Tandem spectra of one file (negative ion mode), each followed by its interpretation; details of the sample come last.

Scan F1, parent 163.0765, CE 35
top	119.0861 [C9H11- (loss of CO2)]	59.0134 [C2H3O2-]
high	101.0240	71.0134 [C3H3O2- (loss of C7H8)]	118.9920	55.0185 [C3H3O-]	73.0291 [C3H5O2- (loss of C7H6)]	43.0185 [C2H3O-]	57.0341 [C3H5O-]
mid	41.0029 [C2HO-]	83.0135 [C4H3O2- (loss of C6H8)]	85.0291 [C4H5O2- (loss of C6H6)]	41.9981	113.0239	163.0761 [precursor]	119.0247	44.9979 [CHO2-]	103.0395	150.8933	57.0355	122.9800
-> C10H11O2-; most likely C10H12O2 as [M-H]-. No structure assigned. RT = 5.2 min.
Candidates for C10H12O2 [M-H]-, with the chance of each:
2-phenylbutyric acid, CCC(C(=O)O)c1ccccc1: 0.23
2,4,6-trimethylbenzoic acid, Cc1cc(C)c(C(=O)O)c(C)c1: 0.07
CC(C)(C(=O)O)c1ccccc1: 0.03
none of these: 0.67

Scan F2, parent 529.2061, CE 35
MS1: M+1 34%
top	287.2007 [C19H27O2-]
high	159.0293 [C6H7O5-]	87.0083 [C3H3O3-]	529.2044 [precursor]
mid	286.1927 [C19H26O2-•]	485.2143 [C25H34NaO8- (loss of CO2)]	71.0135 [C3H3O2-]	309.1830 [C19H26NaO2-]	113.0238 [C5H5O3-]	285.1849 [C19H25O2-]
low	85.0290 [C4H5O2-]	327.1938	97.0290
-> C26H34NaO10-; most likely C26H36O10 as [M+Na-2H]-. No structure assigned. This ion alone may not settle the call. RT = 5.8 min

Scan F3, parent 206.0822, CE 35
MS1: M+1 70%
top	41.9981 [CNO- cyanate]
high	58.0294 [C2H4NO-]
mid	91.0548 [C7H7- (*Cc1ccccc1)]	164.0710	147.0447 [C9H7O2- (*C(Cc1ccccc1)C(=O)O)]	70.0294 [C3H4NO-]
low	72.0087 [C2H2NO2-]	59.0135
-> Neutral formula C11H13NO3 ([M-H]-); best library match N-acetylphenylalanine, SMILES CC(=O)NC(Cc1ccccc1)C(=O)O. Compound class: Organic acids and derivatives / Carboxylic acids and derivatives. RT = 5.4 min

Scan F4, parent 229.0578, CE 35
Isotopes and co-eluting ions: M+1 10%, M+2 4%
top	59.0134 [C2H3O2-]
high	154.0252 [C5H4N3O3- (loss of C2H5NO2)]	127.0143 [C4H3N2O3-]
mid	100.9332	87.0084 [C3H3O3-]	167.1437	186.0514 [C6H8N3O4- (loss of HNCO)]	68.9955	69.0091 [C2HN2O-]	99.9254
-> Formula only (level 4): C7H10N4O5, [M-H]-. RT = 1.6 min

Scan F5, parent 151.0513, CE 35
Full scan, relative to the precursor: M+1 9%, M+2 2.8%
top	41.9981 [CNO-]
-> C7H7N2O2-; most likely C7H8N2O2 as [M-H]-. No structure assigned. RT = 1.9 min

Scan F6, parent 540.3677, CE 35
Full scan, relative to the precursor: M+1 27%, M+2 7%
top	241.2164 [C15H29O2-]	466.3292 [C23H49NO6P- (loss of C3H6O2)]
high	78.9586 [O3P-]	168.0424 [C4H11NO4P-]
mid	466.2931 [C22H45NO7P- (loss of C4H10O)]	377.2450 [C19H38O5P-]	224.0686 [C7H15NO5P-]
low	242.2198
-> The ion is best explained as C26H55NO8P-. RT = 5.5 min

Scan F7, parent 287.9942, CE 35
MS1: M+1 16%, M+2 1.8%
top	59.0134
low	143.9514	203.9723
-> No confident match or formula. RT = 2.9 min

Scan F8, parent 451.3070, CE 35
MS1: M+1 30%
top	391.2847 [C24H39O4- (loss of C2H4O2)]
mid	392.2882
low	59.0134
-> Ion formula C26H43O6-; adduct and structure open. RT = 1.6 min.
Candidates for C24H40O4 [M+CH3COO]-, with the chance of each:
Deoxycholic acid, CC(CCC(=O)O)C1CCC2C3CCC4CC(O)CCC4(C)C3CC(O)C12C: 0.24
ChenoDeoxyCholic acid, CC(CCC(=O)O)C1CCC2C3C(O)CC4CC(O)CCC4(C)C3CCC12C: 0.04
CC(CCC(=O)O)C1CCC2C3CCC4CC(O)CCC4(C)C3C(O)CC12C: 0.03
none of these: 0.69

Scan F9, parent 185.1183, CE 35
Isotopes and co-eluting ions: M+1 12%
top	72.9927 [C2HO3-]
high	167.1070 [C10H15O2- (loss of H2O)]	59.0134 [C2H3O2-]	139.1122 [C9H15O- (loss of CH2O2)]	185.1176 [precursor]	126.9949
mid	74.0006	44.9978 [CHO2-]	41.9982	89.0240 [C3H5O3- (loss of C7H12)]	68.9954	41.0029 [C2HO-]	43.0185 [C2H3O-]	141.0918 [C8H13O2- (loss of C2H4O)]	57.0342 [C3H5O-]	69.0342 [C4H5O-]	177.9940	65.9692	57.9753
-> Ion formula C10H17O3-; adduct and structure open. RT = 1.8 min

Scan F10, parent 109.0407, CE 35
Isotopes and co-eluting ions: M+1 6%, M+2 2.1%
top	81.0454 [C4H5N2- (loss of CO)]	109.0402 [precursor]
high	68.0138 [C3H2NO- (loss of C2H3N)]
mid	97.0403	80.0376 [C4H4N2-•]	50.0032 [C3N- (loss of C2H5NO)]	40.0189 [C2H2N- (loss of C3H3NO)]	107.0247	52.0189 [C3H2N- (loss of C2H3NO)]
-> Ion formula C5H5N2O-; adduct and structure open. Class: Azoles. RT = 5.6 min

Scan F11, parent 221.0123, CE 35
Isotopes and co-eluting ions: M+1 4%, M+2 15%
top	148.9905 [C4H5O4S- (loss of C3H4O2)]
high	130.9800 [C4H3O3S- (loss of C3H6O3)]	94.9801 [CH3O3S-]	76.9696 [CHO2S-]
mid	59.0135 [C2H3O2-]	221.0115 [precursor]	73.0290 [C3H5O2-]	71.0135 [C3H3O2-]
low	162.8385	166.9832
-> Formula only (level 4): C7H10O6S, [M-H]-. RT = 6.4 min

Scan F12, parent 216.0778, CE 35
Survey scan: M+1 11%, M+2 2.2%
top	72.0087 [C2H2NO2-]
high	172.0874 [C10H10N3- (loss of CO2)]	131.0371 [C8H5NO-•]	130.0530 [C8H6N2-•]
mid	78.9185	145.0765 [C9H9N2- (loss of C2HNO2)]	173.0715 [C10H9N2O- (loss of HNCO)]	143.0609 [C9H7N2- (loss of C2H3NO2)]	59.0135 [C2H3O2-]	116.9280	80.9165	146.0606 [C9H8NO- (loss of C2H2N2O)]	144.0450 [C9H6NO- (loss of C2H4N2O)]
low	99.9254	157.0526	113.1099	64.0188
-> Ion formula probably C11H10N3O2-. RT = 2.4 min

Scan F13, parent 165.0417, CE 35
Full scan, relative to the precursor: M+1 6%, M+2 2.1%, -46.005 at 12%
top	41.9981 [CNO- cyanate]
high	122.0354 [C5H4N3O- (loss of HNCO)]	165.0411 [precursor]	94.0406 [C4H4N3- (loss of C2HNO2)]
mid	65.9981 [C3NO- (loss of C3H5N3O)]	79.0172 [C3HN3-•]	150.0177	121.0290
low	72.9927	147.0445	67.0298 [C3H3N2- (loss of C3H2N2O2)]	140.0460	119.0497
-> [M-H]- of 3-Methylxanthine (C6H6N4O2); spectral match. Cn1c(=O)[nH]c(=O)c2[nH]cnc21. (Organoheterocyclic compounds / Imidazopyrimidines). RT = 2.6 min

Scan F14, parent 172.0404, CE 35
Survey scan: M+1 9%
top	144.0449 [C9H6NO- (loss of CO)]
high	130.0530
mid	172.0397 [precursor]	41.9981 [CNO-]	116.0499 [C8H6N- (loss of C2O2)]	143.0608	145.0765
low	59.0135	41.0029 [C2HO-]	83.9305	142.0299
-> C10H6NO2-; most likely C10H7NO2 as [M-H]-. No structure assigned. RT = 2.1 min.
Candidates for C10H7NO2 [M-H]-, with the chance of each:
N-Phenylmaleimide, O=C1C=CC(=O)N1c1ccccc1: 0.11
2-(2-oxo-1H-indol-3-ylidene)acetaldehyde, O=CC=C1C(=O)Nc2ccccc21: 0.04
2-oxo-1H-quinoline-4-carbaldehyde, O=Cc1cc(=O)[nH]c2ccccc12: 0.03
O=Cc1cc2ccccc2[nH]c1=O: 0.03
none of these: 0.79

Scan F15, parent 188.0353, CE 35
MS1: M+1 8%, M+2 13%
top	61.9879
high	144.0448 [C9H6NO- (loss of CO2)]
-> Ion formula C10H6NO3-; adduct and structure open. RT = 5.8 min

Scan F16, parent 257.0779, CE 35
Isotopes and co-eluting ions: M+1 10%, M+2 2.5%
top	124.0398 [C6H6NO2-]
mid	59.0134 [C2H3O2-]	98.0607 [C5H8NO-]	116.9280	83.0498 [C5H7O-]	257.0778 [precursor]	57.0343 [C3H5O-]	110.0606 [C6H8NO-]
low	135.0309	87.0085 [C3H3O3-]	166.0504 [C8H8NO3- (loss of C2H5NO3)]	61.9880	154.0502	96.0453	140.8977	86.9911	81.0343	126.0556
-> C10H13N2O6-; most likely C10H14N2O6 as [M-H]-. No structure assigned. RT = 4.5 min

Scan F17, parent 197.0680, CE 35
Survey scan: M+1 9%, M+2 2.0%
top	41.9981 [CNO-]	59.0134 [C2H3O2-]
mid	119.0164	97.0403 [C4H5N2O-]	197.0672 [precursor]
low	82.0168
-> C7H9N4O3-; most likely C7H10N4O3 as [M-H]-. No structure assigned. RT = 3.0 min

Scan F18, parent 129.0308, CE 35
top	41.9981 [CNO- (loss of C3H5NO2)]
mid	72.0087 [C2H2NO2- (loss of C2H3NO)]	129.0299 [precursor]	111.0195 [C4H3N2O2- (loss of H2O)]
-> C4H5N2O3-; most likely C4H6N2O3 as [M-H]-. No structure assigned. RT = 1.6 min.
Candidates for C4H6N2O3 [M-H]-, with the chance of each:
5-Hydroxy-1-methylhydantoin, CN1C(=O)NC(=O)C1O: 0.11
none of these: 0.89

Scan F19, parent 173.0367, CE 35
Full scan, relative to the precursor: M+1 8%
top	65.9981 [C3NO-]	41.9981 [CNO-]	129.0100 [C4H2FN2O2- (loss of C2H4O)]
mid	68.9954	59.0134 [C2H3O2-]
low	154.9468
-> C6H6FN2O3-; most likely C6H7FN2O3 as [M-H]-. No structure assigned. Class: Diazines. RT = 1.8 min.
Candidates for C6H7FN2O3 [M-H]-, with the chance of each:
CC(O)n1cc(F)c(=O)[nH]c1=O (in silico): 0.13
5-fluoro-1-(2-hydroxyethyl)pyrimidine-2,4-dione, O=c1[nH]c(=O)n(CCO)cc1F: 0.12
O=c1[nH]c(OCCO)ncc1F (in silico): 0.03
none of these: 0.72

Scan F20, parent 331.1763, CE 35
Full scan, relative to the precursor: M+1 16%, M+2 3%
top	75.0083 [C2H3O3-]	85.0290 [C4H5O2-]
high	113.0238 [C5H5O3-]	331.1754 [precursor]
mid	57.0342 [C3H5O-]	112.9849	72.9929 [C2HO3-]	61.9880	116.9280	71.0135 [C3H3O2-]	59.0136 [C2H3O2-]	87.0083 [C3H3O3-]	68.9953	291.3047	93.0270	56.9861	95.0133 [C5H3O2-]	156.1712	64.9507	76.8769	287.7315	57.9022
-> Ion formula C16H27O7-; adduct and structure open. RT = 5.7 min

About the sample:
Source: Homo sapiens
MS platform: Thermo Orbitrap Fusion Lumos Tribrid
Time: day 28 after CAR T infusion
Treatment: CD19 CAR T cell therapy
Material: bone marrow serum
Clinical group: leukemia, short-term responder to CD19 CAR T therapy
Method: HILIC negative
This injection: outcome: Short term responders
Dataset: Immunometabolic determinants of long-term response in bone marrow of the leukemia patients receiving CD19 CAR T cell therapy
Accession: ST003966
